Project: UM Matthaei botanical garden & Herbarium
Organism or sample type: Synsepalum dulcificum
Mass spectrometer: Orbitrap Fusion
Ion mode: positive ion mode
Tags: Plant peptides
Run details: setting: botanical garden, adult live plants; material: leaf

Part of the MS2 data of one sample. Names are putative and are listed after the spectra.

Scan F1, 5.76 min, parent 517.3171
Strong (above 33% of base peak): 417.278 [C29H37O2+] 435.289 [C29H39O3+ (CH6O4 lost)] 445.273 [C30H37O3+ (H8O4 lost)] 453.299 [C29H41O4+ (CH2O2 + H2O lost)] 463.284 [C30H39O4+ (3 H2O lost)] 481.294 [C30H41O5+ (2 H2O lost)] 499.305 [C30H43O6+ (H2O lost)]
Medium (8-33%): 119.086 [C9H11+] 159.117 [C12H15+] 187.149 [C14H19+] 243.175 [C17H23O+] 275.164 [C17H23O3+] 399.268 [C29H35O+]
Weak (below 8%): 121.102 [C9H13+] 213.163 [C16H21+] 249.149 [C15H21O3+] 389.282 407.295 [C28H39O2+]
Scan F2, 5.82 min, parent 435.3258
Strong (above 33% of base peak): 435.326 [C30H43O2+ (precursor)]
Medium (8-33%): 175.148 [C13H19+] 187.148 [C14H19+] 189.164 [C14H21+] 199.148 [C15H19+] 201.164 [C15H21+] 213.164 [C16H21+] 285.185 [C19H25O2+] 389.320 [C29H41+ (CH2O2 lost)]
Weak (below 8%): 119.086 [C9H11+] 133.101 [C10H13+] 145.101 [C11H13+] 163.148 [C12H19+] 173.133 [C13H17+] 177.164 [C13H21+] 203.179 [C15H23+] 215.180 [C16H23+] 227.179 [C17H23+]
Scan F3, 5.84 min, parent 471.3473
Strong (above 33% of base peak): 187.148 [C14H19+] 189.164 [C14H21+] 201.164 [C15H21+] 219.174 [C15H23O+] 275.201 [C18H27O2+] 407.331 [C29H43O+ (CH2O2 + H2O lost)] 425.341 [C29H45O2+ (CH2O2 lost)] 435.326 [C30H43O2+ (2 H2O lost)] 453.339 471.349 [C30H47O4+ (precursor)]
Medium (8-33%): 109.102 [C8H13+] 133.101 [C10H13+] 163.148 [C12H19+] 175.148 [C13H19+] 203.180 [C15H23+] 215.179 [C16H23+] 229.195 [C17H25+] 277.217 [C18H29O2+]
Scan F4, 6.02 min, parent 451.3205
Strong (above 33% of base peak): 405.315 [C29H41O+ (CH2O2 lost)] 433.310 [C30H41O2+ (H2O lost)] 451.321 [C30H43O3+ (precursor)]
Medium (8-33%): 95.086 119.086 [C9H11+] 133.101 [C10H13+] 163.148 [C12H19+] 173.132 [C13H17+] 175.148 [C13H19+] 177.164 [C13H21+] 187.148 [C14H19+] 189.163 [C14H21+] 199.149 [C15H19+] 201.163 [C15H21+] 203.179 [C15H23+] 217.158 [C15H21O+] 229.159 [C16H21O+] 387.306 [C29H39+ (CH2O2 + H2O lost)]
Scan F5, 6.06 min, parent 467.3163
Strong (above 33% of base peak): 467.316 [C30H43O4+ (precursor)]
Medium (8-33%): 403.301 [C29H39O+ (CH2O2 + H2O lost)] 419.295 [C29H39O2+ (CH4O2 lost)] 421.311 [C29H41O2+ (CH2O2 lost)] 423.327 [C29H43O2+ (CO2 lost)] 449.305 [C30H41O3+ (H2O lost)]
Weak (below 8%): 161.060 [C10H9O2+] 163.148 [C12H19+] 175.148 [C13H19+] 187.148 [C14H19+] 193.086 [C11H13O3+] 201.165 [C15H21+] 209.081 [C11H13O4+] 241.195 [C18H25+] 245.154 [C16H21O2+] 285.186 [C19H25O2+] 405.316 [C29H41O+ (CH2O3 lost)] 431.296 [C30H39O2+ (2 H2O lost)]
Scan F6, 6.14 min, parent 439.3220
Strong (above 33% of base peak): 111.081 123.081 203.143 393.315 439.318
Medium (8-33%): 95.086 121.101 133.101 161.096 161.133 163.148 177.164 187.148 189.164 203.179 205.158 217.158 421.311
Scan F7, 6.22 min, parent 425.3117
Strong (above 33% of base peak): 59.050 [C3H7O+] 117.091 [C6H13O2+]
Medium (8-33%): 175.133 [C9H19O3+]
Weak (below 8%): 57.034 [C3H5O+] 81.070 95.086 99.081 [C6H11O+] 107.086 109.102 115.076 [C6H11O2+] 165.091 168.962 175.148 177.164 187.148 189.164 191.180 203.179
Scan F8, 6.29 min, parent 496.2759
Strong (above 33% of base peak): 73.029 [C3H5O2+] 85.029 [C4H5O2+] 97.029 [C5H5O2+] 115.039 [C5H7O3+] 127.039 [C6H7O3+] 133.050 [C5H9O4+] 145.050 [C6H9O4+] 149.132 [C11H17+] 167.143 [C11H19O+] 185.154 [C11H21O2+]
Medium (8-33%): 57.034 [C3H5O+] 69.034 [C4H5O+] 125.133 [C9H17+] 144.066 150.076 [C5H12NO4+] 163.060 [C6H11O5+] 180.086 [C6H14NO5+] 241.070 [C11H13O6+]

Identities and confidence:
F1 (517.3171): Ion formula C30H45O7+; adduct and structure open.
F2 (435.3258): Ion formula C30H43O2+; adduct and structure open. Class: Prenol lipids. May be an in-source fragment. Possibly an in-source product of F3.
F3 (471.3473): Ion formula C30H47O4+; adduct and structure open. Class: Prenol lipids. May be an in-source fragment.
F4 (451.3205): C30H42O3, [M+H]+: Dysolenticin B or an isomer (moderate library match). CC(C)=CC1C=C(C2CCC3(C)C4=CCC5C(C)(C)C(=O)CCC5(C)C4CCC23C)C(=O)O1
F5 (467.3163): Ion formula C30H43O4+; adduct and structure open.
F6 (439.3220): No confident match or formula.
F7 (425.3117): Neutral formula C21H44O8 ([M+H]+); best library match PPG (7), SMILES CC(O)COC(C)COC(C)COC(C)COC(C)COC(C)COC(C)CO.
F8 (496.2759): Likely formula C22H38O11 ([M+NH4]+, ion C22H42NO11+). Class: Fatty Acyls.
